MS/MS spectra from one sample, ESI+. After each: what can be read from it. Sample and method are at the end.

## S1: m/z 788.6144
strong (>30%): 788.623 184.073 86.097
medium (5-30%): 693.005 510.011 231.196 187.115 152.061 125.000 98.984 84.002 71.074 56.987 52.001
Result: Lipid: PC 36:1 (C44H86NO8P, [M+H]+). Eluted at 289 s.
Peak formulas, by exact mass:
  m/z 86.097 C5H12N+
  m/z 98.984 H4O4P+
  m/z 125.000 C2H6O4P+
  m/z 184.073 C5H15NO4P+
  m/z 231.196 C13H27O3+
  m/z 788.623 precursor

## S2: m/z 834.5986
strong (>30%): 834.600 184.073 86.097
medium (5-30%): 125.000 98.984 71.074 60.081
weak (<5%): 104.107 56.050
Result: Lipid: PC 40:6 (C48H84NO8P, [M+H]+). Eluted at 162 s.
Peak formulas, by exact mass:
  m/z 60.081 C3H10N+
  m/z 86.097 C5H12N+
  m/z 98.984 H4O4P+
  m/z 125.000 C2H6O4P+
  m/z 184.073 C5H15NO4P+
  m/z 834.600 precursor

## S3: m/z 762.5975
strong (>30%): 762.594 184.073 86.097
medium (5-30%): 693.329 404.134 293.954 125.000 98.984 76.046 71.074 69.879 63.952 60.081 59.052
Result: [M+H]+ of PC 34:0, C42H84NO8P (rule-based lipid annotation). Eluted at 231 s.
Peak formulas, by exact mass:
  m/z 60.081 C3H10N+
  m/z 86.097 C5H12N+
  m/z 98.984 H4O4P+
  m/z 125.000 C2H6O4P+
  m/z 184.073 C5H15NO4P+
  m/z 762.594 precursor

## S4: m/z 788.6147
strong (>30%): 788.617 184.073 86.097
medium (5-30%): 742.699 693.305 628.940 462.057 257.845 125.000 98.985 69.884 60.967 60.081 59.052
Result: PC 36:1, C44H86NO8P, [M+H]+; phosphatidylcholine by its class-specific fragments. Eluted at 179 s.
Peak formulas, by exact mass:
  m/z 60.081 C3H10N+
  m/z 86.097 C5H12N+
  m/z 98.985 H4O4P+
  m/z 125.000 C2H6O4P+
  m/z 184.073 C5H15NO4P+
  m/z 788.617 precursor

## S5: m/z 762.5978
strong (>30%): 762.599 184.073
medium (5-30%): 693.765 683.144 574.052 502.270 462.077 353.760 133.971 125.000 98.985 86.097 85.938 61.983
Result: Level 3: PC 34:0 | C42H84NO8P | [M+H]+. Eluted at 239 s.
Peak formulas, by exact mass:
  m/z 86.097 C5H12N+
  m/z 98.985 H4O4P+
  m/z 125.000 C2H6O4P+
  m/z 184.073 C5H15NO4P+
  m/z 762.599 precursor

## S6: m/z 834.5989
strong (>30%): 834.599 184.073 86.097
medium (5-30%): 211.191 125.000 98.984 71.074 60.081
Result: phosphatidylcholine; PC 40:6; C48H84NO8P; [M+H]+. Sum composition; the individual chains are not resolved. Eluted at 193 s.
Peak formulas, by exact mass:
  m/z 60.081 C3H10N+
  m/z 86.097 C5H12N+
  m/z 98.984 H4O4P+
  m/z 125.000 C2H6O4P+
  m/z 184.073 C5H15NO4P+
  m/z 834.599 precursor

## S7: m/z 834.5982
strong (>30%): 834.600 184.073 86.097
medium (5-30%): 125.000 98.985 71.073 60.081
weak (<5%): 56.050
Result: phosphatidylcholine; PC 40:6; C48H84NO8P; [M+H]+. Eluted at 201 s.
Peak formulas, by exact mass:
  m/z 60.081 C3H10N+
  m/z 86.097 C5H12N+
  m/z 98.985 H4O4P+
  m/z 125.000 C2H6O4P+
  m/z 184.073 C5H15NO4P+
  m/z 834.600 precursor

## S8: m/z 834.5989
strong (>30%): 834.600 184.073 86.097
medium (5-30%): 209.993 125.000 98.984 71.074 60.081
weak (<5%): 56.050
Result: Lipid: PC 40:6 (C48H84NO8P, [M+H]+). Eluted at 190 s.
Peak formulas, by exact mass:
  m/z 60.081 C3H10N+
  m/z 86.097 C5H12N+
  m/z 98.984 H4O4P+
  m/z 125.000 C2H6O4P+
  m/z 184.073 C5H15NO4P+
  m/z 834.600 precursor

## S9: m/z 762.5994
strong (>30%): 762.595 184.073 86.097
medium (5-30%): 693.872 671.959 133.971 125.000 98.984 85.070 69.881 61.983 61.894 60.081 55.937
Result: [M+H]+ of PC 34:0, C42H84NO8P (rule-based lipid annotation). Eluted at 235 s.
Peak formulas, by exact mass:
  m/z 60.081 C3H10N+
  m/z 86.097 C5H12N+
  m/z 98.984 H4O4P+
  m/z 125.000 C2H6O4P+
  m/z 184.073 C5H15NO4P+
  m/z 762.595 precursor

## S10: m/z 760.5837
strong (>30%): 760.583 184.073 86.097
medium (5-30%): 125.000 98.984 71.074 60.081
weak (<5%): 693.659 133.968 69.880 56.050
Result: phosphatidylcholine; PC 34:1; C42H82NO8P; [M+H]+. Only the total of carbons and double bonds is known. Eluted at 162 s.
Peak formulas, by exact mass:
  m/z 60.081 C3H10N+
  m/z 86.097 C5H12N+
  m/z 98.984 H4O4P+
  m/z 125.000 C2H6O4P+
  m/z 184.073 C5H15NO4P+
  m/z 760.583 precursor

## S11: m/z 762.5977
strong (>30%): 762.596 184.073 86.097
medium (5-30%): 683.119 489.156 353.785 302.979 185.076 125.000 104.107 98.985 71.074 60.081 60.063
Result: Level 3: PC 34:0 | C42H84NO8P | [M+H]+. Eluted at 224 s.
Peak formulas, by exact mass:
  m/z 60.081 C3H10N+
  m/z 86.097 C5H12N+
  m/z 98.985 H4O4P+
  m/z 104.107 C5H14NO+
  m/z 125.000 C2H6O4P+
  m/z 184.073 C5H15NO4P+
  m/z 762.596 precursor

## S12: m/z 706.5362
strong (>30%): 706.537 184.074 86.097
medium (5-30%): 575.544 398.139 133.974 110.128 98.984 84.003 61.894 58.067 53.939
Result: [M+H]+ of PC 30:0, C38H76NO8P (rule-based lipid annotation). Eluted at 183 s.
Peak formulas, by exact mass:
  m/z 86.097 C5H12N+
  m/z 98.984 H4O4P+
  m/z 184.074 C5H15NO4P+
  m/z 706.537 precursor

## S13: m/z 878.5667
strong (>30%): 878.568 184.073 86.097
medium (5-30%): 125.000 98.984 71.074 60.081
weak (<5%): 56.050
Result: Level 3: PC 44:12 | C52H80NO8P | [M+H]+. Eluted at 173 s.
Peak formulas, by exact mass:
  m/z 56.050 C3H6N+
  m/z 60.081 C3H10N+
  m/z 86.097 C5H12N+
  m/z 98.984 H4O4P+
  m/z 125.000 C2H6O4P+
  m/z 184.073 C5H15NO4P+
  m/z 878.568 precursor

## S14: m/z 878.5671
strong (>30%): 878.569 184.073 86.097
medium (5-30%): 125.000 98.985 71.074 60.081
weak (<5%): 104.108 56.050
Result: phosphatidylcholine; PC 44:12; C52H80NO8P; [M+H]+. Sum composition; the individual chains are not resolved. Eluted at 162 s.
Peak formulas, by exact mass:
  m/z 56.050 C3H6N+
  m/z 60.081 C3H10N+
  m/z 86.097 C5H12N+
  m/z 98.985 H4O4P+
  m/z 125.000 C2H6O4P+
  m/z 184.073 C5H15NO4P+
  m/z 878.569 precursor

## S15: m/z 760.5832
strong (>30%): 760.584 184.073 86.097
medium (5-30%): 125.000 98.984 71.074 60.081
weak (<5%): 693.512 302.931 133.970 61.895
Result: phosphatidylcholine; PC 34:1; C42H82NO8P; [M+H]+. Eluted at 167 s.
Peak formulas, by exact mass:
  m/z 60.081 C3H10N+
  m/z 86.097 C5H12N+
  m/z 98.984 H4O4P+
  m/z 125.000 C2H6O4P+
  m/z 184.073 C5H15NO4P+
  m/z 760.584 precursor

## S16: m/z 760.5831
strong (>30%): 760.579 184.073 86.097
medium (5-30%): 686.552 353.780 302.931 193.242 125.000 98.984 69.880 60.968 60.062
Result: Fragments are those of a phosphatidylcholine. Mass fits PC 34:1, C42H82NO8P, as [M+H]+. Eluted at 287 s.
Peak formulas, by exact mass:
  m/z 86.097 C5H12N+
  m/z 98.984 H4O4P+
  m/z 125.000 C2H6O4P+
  m/z 184.073 C5H15NO4P+
  m/z 686.552 C39H77NO6P+ (C3H6O2 lost)
  m/z 760.579 precursor

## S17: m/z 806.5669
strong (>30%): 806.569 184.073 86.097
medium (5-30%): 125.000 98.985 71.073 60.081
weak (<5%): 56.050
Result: PC 38:6, C46H80NO8P, [M+H]+; phosphatidylcholine by its class-specific fragments. Eluted at 174 s.
Peak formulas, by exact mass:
  m/z 60.081 C3H10N+
  m/z 86.097 C5H12N+
  m/z 98.985 H4O4P+
  m/z 125.000 C2H6O4P+
  m/z 184.073 C5H15NO4P+
  m/z 806.569 precursor

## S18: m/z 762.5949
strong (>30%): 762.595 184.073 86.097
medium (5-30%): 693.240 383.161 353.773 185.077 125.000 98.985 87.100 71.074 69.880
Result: [M+H]+ of PC 34:0, C42H84NO8P (rule-based lipid annotation). Eluted at 221 s.
Peak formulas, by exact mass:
  m/z 86.097 C5H12N+
  m/z 98.985 H4O4P+
  m/z 125.000 C2H6O4P+
  m/z 184.073 C5H15NO4P+
  m/z 762.595 precursor

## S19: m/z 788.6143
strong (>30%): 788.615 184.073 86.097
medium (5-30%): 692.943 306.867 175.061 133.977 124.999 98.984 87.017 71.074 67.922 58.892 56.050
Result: Fragments are those of a phosphatidylcholine. Mass fits PC 36:1, C44H86NO8P, as [M+H]+. Eluted at 277 s.
Peak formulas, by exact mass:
  m/z 56.050 C3H6N+
  m/z 86.097 C5H12N+
  m/z 98.984 H4O4P+
  m/z 124.999 C2H6O4P+
  m/z 175.061 C7H11O5+
  m/z 184.073 C5H15NO4P+
  m/z 788.615 precursor

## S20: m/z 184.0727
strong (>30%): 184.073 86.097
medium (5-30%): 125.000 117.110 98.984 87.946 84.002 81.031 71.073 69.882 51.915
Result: Composition C5H15NO4P+; not identified further. Eluted at 999 s.
Peak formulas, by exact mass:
  m/z 86.097 C5H12N+ (H3PO4 lost)
  m/z 98.984 H4O4P+ (C5H11N lost)
  m/z 125.000 C2H6O4P+ (C3H9N lost)
  m/z 184.073 precursor
Chance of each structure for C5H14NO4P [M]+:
  Phosphocholine, C[N+](C)(C)CCOP(=O)([O-])O, p=0.30
  other, p=0.70

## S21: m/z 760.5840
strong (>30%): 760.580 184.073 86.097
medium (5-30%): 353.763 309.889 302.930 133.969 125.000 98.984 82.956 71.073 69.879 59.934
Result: Fragments are those of a phosphatidylcholine. Mass fits PC 34:1, C42H82NO8P, as [M+H]+. Sum composition; the individual chains are not resolved. Eluted at 283 s.
Peak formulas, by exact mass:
  m/z 86.097 C5H12N+
  m/z 98.984 H4O4P+
  m/z 125.000 C2H6O4P+
  m/z 184.073 C5H15NO4P+
  m/z 760.580 precursor

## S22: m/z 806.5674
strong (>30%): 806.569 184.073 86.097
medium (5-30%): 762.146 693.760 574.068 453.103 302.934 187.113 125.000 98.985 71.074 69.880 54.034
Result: Lipid: PC 38:6 (C46H80NO8P, [M+H]+). Sum composition; the individual chains are not resolved. Eluted at 211 s.
Peak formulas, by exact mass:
  m/z 54.034 C3H4N+
  m/z 86.097 C5H12N+
  m/z 98.985 H4O4P+
  m/z 125.000 C2H6O4P+
  m/z 184.073 C5H15NO4P+
  m/z 806.569 precursor

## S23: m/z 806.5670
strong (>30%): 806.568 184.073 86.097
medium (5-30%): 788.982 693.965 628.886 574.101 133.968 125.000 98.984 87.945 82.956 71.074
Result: [M+H]+ of PC 38:6, C46H80NO8P (rule-based lipid annotation). Eluted at 219 s.
Peak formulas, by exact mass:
  m/z 86.097 C5H12N+
  m/z 98.984 H4O4P+
  m/z 125.000 C2H6O4P+
  m/z 184.073 C5H15NO4P+
  m/z 806.568 precursor

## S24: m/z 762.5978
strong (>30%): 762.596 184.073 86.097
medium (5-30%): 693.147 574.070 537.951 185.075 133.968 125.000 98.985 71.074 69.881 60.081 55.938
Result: Level 3: PC 34:0 | C42H84NO8P | [M+H]+. Eluted at 226 s.
Peak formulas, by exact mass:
  m/z 60.081 C3H10N+
  m/z 86.097 C5H12N+
  m/z 98.985 H4O4P+
  m/z 125.000 C2H6O4P+
  m/z 184.073 C5H15NO4P+
  m/z 762.596 precursor

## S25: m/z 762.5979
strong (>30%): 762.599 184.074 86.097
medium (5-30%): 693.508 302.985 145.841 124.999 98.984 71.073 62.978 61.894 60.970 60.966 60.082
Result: Lipid: PC 34:0 (C42H84NO8P, [M+H]+). Eluted at 230 s.
Peak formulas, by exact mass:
  m/z 60.082 C3H10N+
  m/z 86.097 C5H12N+
  m/z 98.984 H4O4P+
  m/z 124.999 C2H6O4P+
  m/z 184.074 C5H15NO4P+
  m/z 762.599 precursor

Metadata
Organism: Mus musculus
MS platform: Thermo Q Exactive Orbitrap
Study design: Mouse pups with oxygen-induced retinopathy were given L-serine or vehicle by intraperitoneal injection from postnatal day 12 to 16. Retinas were collected at postnatal day 17 for metabolomics to test how serine supplementation changes retinal metabolism.
Sample metadata: material: retina; health: oxygen-induced retinopathy; time: postnatal day 17; strain: C57BL/6J; treatment: vehicle (PBS)
Data set: Exogenous L-serine supply protects against retinopathy of prematurity in a murine model
